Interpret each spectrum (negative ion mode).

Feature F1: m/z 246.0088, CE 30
{123.045, 28} C7H7O2-, {166.051, 100} C8H8NO3- (SO3 lost), {246.008, 8} C8H8NO6S- precursor
Result: Composition C8H8NO6S-; not identified further.

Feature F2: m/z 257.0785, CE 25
{152.023, 41} C6H4N2O3-•, {167.046, 100} C7H7N2O3- (C3H6O3 lost), {209.057, 6} C9H9N2O4- (CH4O2 lost)
{242.054, 4}, {257.078, 24} C10H13N2O6- precursor
Result: Likely formula C10H14N2O6 ([M-H]-, ion C10H13N2O6-).

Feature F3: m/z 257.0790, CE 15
{152.023, 3}, {167.046, 46} C7H7N2O3- (C3H6O3 lost), {209.057, 2} C9H9N2O4- (CH4O2 lost)
{257.078, 100} C10H13N2O6- precursor
Result: Likely formula C10H14N2O6 ([M-H]-, ion C10H13N2O6-).

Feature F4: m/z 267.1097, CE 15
{57.034, 3} C3H5O-, {59.014, 3} C2H3O2-, {83.014, 32} C4H3O2-
{89.024, 5} C3H5O3-, {91.040, 26} C3H7O3-, {96.960, 4}
{101.024, 56} C4H5O3-, {120.012, 3}, {130.087, 3}
{149.027, 2}, {161.986, 10}, {175.061, 42} C7H11O5- (C3H8O3 lost)
{187.007, 5}, {223.134, 5}, {249.050, 2}
{267.109, 100} C10H19O8- precursor
Result: Composition C10H19O8-; not identified further.

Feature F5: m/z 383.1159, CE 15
{134.047, 24}, {161.987, 2}, {176.039, 2} C6H10NO3S-
{188.039, 4} C7H10NO3S-, {248.060, 5}, {282.067, 1} C10H12N5O3S- (*SCC1OC(n2cnc3c(N)ncnc32)C(O)C1O)
{383.115, 100} C14H19N6O5S- precursor
Result: [M-H]-, C14H20N6O5S, C(CSCC1OC(n2cnc3c(N)ncnc32)C(O)C1O)C(N)C(=O)O, S-adenosylhomocysteine [level 2]. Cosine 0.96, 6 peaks.

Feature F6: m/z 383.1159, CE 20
{134.047, 100}, {176.039, 6} C6H10NO3S-, {188.039, 12} C7H10NO3S-
{248.060, 12}, {383.115, 79} C14H19N6O5S- precursor
Result: [M-H]- of S-adenosylhomocysteine (C14H20N6O5S); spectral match. Nc1ncnc2c1ncn2C1OC(CSCCC(N)C(=O)O)C(O)C1O.

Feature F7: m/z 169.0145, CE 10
{125.024, 15} C6H5O3- (CO2 lost), {125.061, 1}, {125.072, 1}
{151.051, 1}, {169.014, 100} C7H5O5- precursor
Result: Likely formula C7H6O5 ([M-H]-, ion C7H5O5-).
Candidates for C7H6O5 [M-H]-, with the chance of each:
  Gallic acid, O=C(O)c1cc(O)c(O)c(O)c1, p=0.26
  Phloroglucinol carboxylic acid, O=C(O)c1c(O)cc(O)cc1O, p=0.18
  5-hydroxy-2-methyl-4-oxopyran-3-carboxylic acid, Cc1occ(O)c(=O)c1C(=O)O, p=0.04
  none of these, p=0.52

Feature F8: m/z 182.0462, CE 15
{58.030, 2} C2H4NO-, {123.009, 17}, {138.056, 8} C7H8NO2- (CO2 lost)
{140.035, 47} C6H6NO3- (C2H2O lost), {182.046, 100} C8H8NO4- precursor
Result: Likely formula C8H9NO4 ([M-H]-, ion C8H8NO4-).

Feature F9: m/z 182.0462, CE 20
{58.030, 7} C2H4NO-, {123.009, 39}, {138.056, 15} C7H8NO2- (CO2 lost)
{140.035, 100} C6H6NO3- (C2H2O lost), {182.046, 63} C8H8NO4- precursor
Result: Likely formula C8H9NO4 ([M-H]-, ion C8H8NO4-).

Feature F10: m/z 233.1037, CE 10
{104.018, 1}, {115.040, 5} C5H7O3-, {160.918, 2}
{162.023, 4}, {164.927, 1}, {171.103, 5} C9H15O3- (CH2O3 lost)
{233.103, 100} C10H17O6- precursor
Result: Likely formula C10H18O6 ([M-H]-, ion C10H17O6-).
Candidates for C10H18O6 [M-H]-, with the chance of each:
  2,3-dihydroxy-2,3-di(propan-2-yl)butanedioic acid, CC(C)C(O)(C(=O)O)C(O)(C(=O)O)C(C)C, p=0.43
  2,3-dihydroxy-2,3-dipropylbutanedioic acid, CCCC(O)(C(=O)O)C(O)(CCC)C(=O)O, p=0.08
  none of these, p=0.49

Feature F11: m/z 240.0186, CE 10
{124.007, 49} C2H6NO3S-, {168.890, 3}, {240.018, 100} C6H10NO7S- precursor
Result: Likely formula C6H11NO7S ([M-H]-, ion C6H10NO7S-). Likely class: Fatty Acyls.
Candidates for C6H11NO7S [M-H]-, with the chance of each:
  O=C(CC(O)C(=O)O)NCCS(=O)(=O)O (in silico), p=0.15
  2-(2-sulfoethylamino)butanedioic acid, O=C(O)CC(NCCS(=O)(=O)O)C(=O)O, p=0.06
  O=C(O)CC(O)C(=O)NCCS(=O)(=O)O (in silico), p=0.05
  none of these, p=0.74

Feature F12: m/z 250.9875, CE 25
{96.960, 10} HO4S-, {127.004, 7} C5H3O4-, {171.030, 100} C7H7O5- (SO3 lost)
{250.987, 5} C7H7O8S- precursor
Result: Composition C7H7O8S-; not identified further.

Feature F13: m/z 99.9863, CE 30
{54.035, 2}, {56.980, 50} C2HS- (HNCO lost), {57.975, 3} CNS- (C2H2O lost)
{72.993, 3}, {99.986, 100} C3H2NOS- precursor
Result: Composition C3H2NOS-; not identified further.

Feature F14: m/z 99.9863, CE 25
{54.035, 1}, {56.980, 18} C2HS- (HNCO lost), {57.975, 1} CNS- (C2H2O lost)
{58.030, 1}, {72.993, 3}, {99.986, 100} C3H2NOS- precursor
Result: Composition C3H2NOS-; not identified further.

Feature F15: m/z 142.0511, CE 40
{52.019, 6} C3H2N- (C3H6O3 lost), {55.019, 5} C3H3O- (C3H5NO2 lost), {57.034, 6} C3H5O- (C3H3NO2 lost)
{57.975, 1}, {58.029, 7} C2H4NO- (C4H4O2 lost), {59.014, 10} C2H3O2- (C4H5NO lost)
{66.035, 1} C4H4N- (C2H4O3 lost), {69.034, 3} C4H5O- (C2H3NO2 lost), {70.030, 2} C3H4NO- (C3H4O2 lost)
{71.050, 3} C4H7O- (C2HNO2 lost), {79.957, 8}, {81.022, 1}
{83.013, 3} C4H3O2- (C2H5NO lost), {94.030, 15} C5H4NO- (CH4O2 lost), {96.045, 20} C5H6NO- (CH2O2 lost)
{98.024, 1} C4H4NO2- (C2H4O lost), {113.955, 13}, {114.951, 7}
{142.051, 100} C6H8NO3- precursor
Result: Composition C6H8NO3-; not identified further.

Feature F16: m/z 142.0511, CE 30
{58.029, 1} C2H4NO- (C4H4O2 lost), {59.014, 1} C2H3O2- (C4H5NO lost), {79.957, 1}
{94.030, 2} C5H4NO- (CH4O2 lost), {96.045, 4} C5H6NO- (CH2O2 lost), {98.061, 1} C5H8NO- (CO2 lost)
{100.040, 1} C4H6NO2- (C2H2O lost), {113.955, 1}, {142.051, 100} C6H8NO3- precursor
Result: Composition C6H8NO3-; not identified further.

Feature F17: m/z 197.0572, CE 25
{58.030, 9} C2H4NO-, {71.014, 10} C3H3O2-, {72.045, 24} C3H6NO-
{85.041, 12} C3H5N2O-, {98.036, 13}, {108.045, 13} C6H6NO- (C2H3NO3 lost)
{110.061, 18} C6H8NO- (C2HNO3 lost), {114.951, 9}, {127.051, 36} C5H7N2O2- (C3H2O2 lost)
{130.992, 20}, {135.056, 26} C7H7N2O- (CH2O3 lost), {139.040, 15} C7H7O3- (CH2N2O lost)
{140.046, 23}, {140.951, 10}, {149.024, 24}
{151.061, 11}, {152.895, 22}, {153.067, 100} C7H9N2O2- (CO2 lost)
{155.083, 9}, {160.842, 11}, {162.839, 31}
{167.035, 25}
Result: Composition C8H9N2O4-; not identified further.

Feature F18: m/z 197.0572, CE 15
{127.051, 9} C5H7N2O2- (C3H2O2 lost), {135.056, 5} C7H7N2O- (CH2O3 lost), {140.046, 7}
{151.061, 15}, {152.895, 5}, {153.067, 100} C7H9N2O2- (CO2 lost)
{154.062, 6}, {155.083, 6}, {167.035, 8}
{179.046, 8} C8H7N2O3- (H2O lost), {197.057, 11} C8H9N2O4- precursor
Result: Composition C8H9N2O4-; not identified further.

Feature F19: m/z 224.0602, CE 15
{124.007, 1} C2H6NO3S-, {152.002, 2} C3H6NO4S- (C4H8O lost), {178.051, 1}
{180.067, 1}, {224.060, 100} C7H14NO5S- precursor
Result: Likely formula C7H15NO5S ([M-H]-, ion C7H14NO5S-).
Candidates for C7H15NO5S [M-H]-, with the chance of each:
  2-[(2-hydroxy-3-methylbutanoyl)amino]ethanesulfonic acid, CC(C)C(O)C(=O)NCCS(=O)(=O)O (in silico), p=0.09
  CCCC(O)C(=O)NCCS(=O)(=O)O (in silico), p=0.03
  none of these, p=0.88

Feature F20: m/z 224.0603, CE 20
{79.957, 1}, {106.981, 1} C2H3O3S-, {124.007, 7} C2H6NO3S-
{134.061, 1}, {152.002, 7} C3H6NO4S- (C4H8O lost), {178.051, 1}
{180.066, 1}, {224.060, 100} C7H14NO5S- precursor
Result: Likely formula C7H15NO5S ([M-H]-, ion C7H14NO5S-). Likely class: Fatty Acyls.
Candidates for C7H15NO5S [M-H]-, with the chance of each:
  2-[(2-hydroxy-3-methylbutanoyl)amino]ethanesulfonic acid, CC(C)C(O)C(=O)NCCS(=O)(=O)O (in silico), p=0.09
  CCCC(O)C(=O)NCCS(=O)(=O)O (in silico), p=0.03
  none of these, p=0.88

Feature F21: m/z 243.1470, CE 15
{55.030, 2} C2H3N2-, {129.103, 4} C6H13N2O-, {131.083, 4} C5H11N2O2-
{153.031, 4}, {155.083, 3} C7H11N2O2- (C3H8N2O lost), {156.067, 2} C7H10NO3- (C3H9N3 lost)
{164.072, 3} C9H10NO2- (CH9N3O lost), {170.094, 4} C7H12N3O2- (C3H7NO lost), {173.093, 38} C7H13N2O3- (C3H6N2 lost)
{174.956, 13}, {201.136, 22} C8H17N4O2- (C2H2O lost), {212.104, 24} C9H14N3O3- (CH5N lost)
{243.146, 100} C10H19N4O3- precursor
Result: Likely formula C10H20N4O3 ([M-H]-, ion C10H19N4O3-).
Candidates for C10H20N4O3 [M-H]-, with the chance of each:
  CN=C(NC)NCCCC(NC(C)=O)C(=O)O (in silico), p=0.24
  none of these, p=0.76

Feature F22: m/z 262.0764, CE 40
{74.991, 8} C2H3OS-, {115.022, 65} C5H7OS-, {133.033, 100} C5H9O2S-
Result: Likely formula C10H17NO5S ([M-H]-, ion C10H16NO5S-).
Candidates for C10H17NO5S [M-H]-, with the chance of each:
  5-(2-acetamido-2-carboxyethyl)sulfanylpentanoic acid, CC(=O)NC(CSCCCCC(=O)O)C(=O)O, p=0.39
  4-[(2R)-2-acetamido-2-carboxyethyl]sulfanylpentanoic acid, CC(=O)NC(CSC(C)CCC(=O)O)C(=O)O, p=0.04
  none of these, p=0.57

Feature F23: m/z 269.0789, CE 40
{94.030, 13} C5H4NO-, {137.036, 100} C6H5N2O2-
Result: Likely formula C11H14N2O6 ([M-H]-, ion C11H13N2O6-).
Candidates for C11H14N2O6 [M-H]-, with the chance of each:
  1 Beta-ribofuranosylpyridin-4-one 3-carboxamide, NC(=O)c1cn(C2OC(CO)C(O)C2O)ccc1=O, p=0.05
  NC(=O)c1ccc(=O)n(C2OC(CO)C(O)C2O)c1, p=0.05
  none of these, p=0.90

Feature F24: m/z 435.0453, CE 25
{96.959, 13} HO4S-, {175.024, 2} C6H7O6-, {254.981, 45} C6H7O9S-
{255.984, 2}, {259.012, 2} C6H11O9S-, {355.088, 37} C12H19O12- (SO3 lost)
{356.091, 4}, {435.044, 100} C12H19O15S- precursor
Result: Likely formula C12H20O15S ([M-H]-, ion C12H19O15S-).

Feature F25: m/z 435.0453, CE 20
{96.959, 5} HO4S-, {216.909, 1}, {254.981, 13} C6H7O9S-
{255.984, 1}, {355.088, 8} C12H19O12- (SO3 lost), {356.091, 1}
{389.003, 1} C10H13O14S- (C2H6O lost), {435.044, 100} C12H19O15S- precursor
Result: Likely formula C12H20O15S ([M-H]-, ion C12H19O15S-).

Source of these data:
Study organism: Homo sapiens
Study: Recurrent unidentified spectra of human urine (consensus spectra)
